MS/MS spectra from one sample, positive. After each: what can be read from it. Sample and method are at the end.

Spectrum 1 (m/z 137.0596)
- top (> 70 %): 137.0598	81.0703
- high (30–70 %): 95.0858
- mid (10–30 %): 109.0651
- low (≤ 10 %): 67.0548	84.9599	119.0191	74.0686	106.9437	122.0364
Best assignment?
Composition C8H9O2+; not identified further. tR 18.7 min.
Assigned peaks: 67.0548 C5H7+ (C3H2O2 lost); 81.0703 C6H9+ (C2O2 lost); 109.0651 C7H9O+ (CO lost); 137.0598 C8H9O2+ (precursor)

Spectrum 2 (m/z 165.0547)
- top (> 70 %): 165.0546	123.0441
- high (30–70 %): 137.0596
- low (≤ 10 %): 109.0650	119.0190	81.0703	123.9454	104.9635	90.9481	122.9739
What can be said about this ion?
Composition C9H9O3+; not identified further. Another ion of the same compound would help confirm this. tR 18.7 min.
Assigned peaks: 81.0703 C6H9+ (C3O3 lost); 109.0650 C7H9O+ (C2O2 lost); 123.0441 C7H7O2+ (C2H2O lost); 137.0596 C8H9O2+ (CO lost); 165.0546 C9H9O3+ (precursor)

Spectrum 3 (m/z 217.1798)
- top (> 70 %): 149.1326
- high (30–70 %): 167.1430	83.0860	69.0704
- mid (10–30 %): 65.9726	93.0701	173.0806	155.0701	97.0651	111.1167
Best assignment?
Ion C12H25O3+, likely [M+H]+ of C12H24O3; structure open. tR 18.7 min.
Assigned peaks: 69.0704 C5H9+ (C7H16O3 lost); 83.0860 C6H11+ (C6H14O3 lost); 93.0701 C7H9+ (C5H16O3 lost); 97.0651 C6H9O+ (C6H16O2 lost); 111.1167 C8H15+ (C4H10O3 lost); 149.1326 C11H17+ (CH8O3 lost); 167.1430 C11H19O+ (CH6O2 lost)

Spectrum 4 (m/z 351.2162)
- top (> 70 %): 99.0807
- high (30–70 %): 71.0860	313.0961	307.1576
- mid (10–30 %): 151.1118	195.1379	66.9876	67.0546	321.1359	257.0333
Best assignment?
Composition C20H31O5+; not identified further. tR 18.7 min.
Assigned peaks: 67.0546 C5H7+; 71.0860 C5H11+; 99.0807 C6H11O+; 151.1118 C10H15O+; 195.1379 C12H19O2+ (C8H12O3 lost)

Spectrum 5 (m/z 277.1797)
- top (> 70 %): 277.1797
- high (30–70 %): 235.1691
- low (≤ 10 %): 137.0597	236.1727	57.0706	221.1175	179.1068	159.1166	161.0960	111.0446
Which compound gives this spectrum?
Composition C17H25O3+; not identified further. tR 18.7 min.
Assigned peaks: 57.0706 C4H9+; 137.0597 C8H9O2+ (C9H16O lost); 221.1175 C13H17O3+ (C4H8 lost); 235.1691 C15H23O2+ (C2H2O lost); 277.1797 C17H25O3+ (precursor)

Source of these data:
Sample origin: Pavona decussata
Mass spectrometer: ThermoTM Q-ExactiveTM mass spectrometer
Preparation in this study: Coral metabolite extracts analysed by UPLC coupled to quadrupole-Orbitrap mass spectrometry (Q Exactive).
This injection: material: coral
Dataset: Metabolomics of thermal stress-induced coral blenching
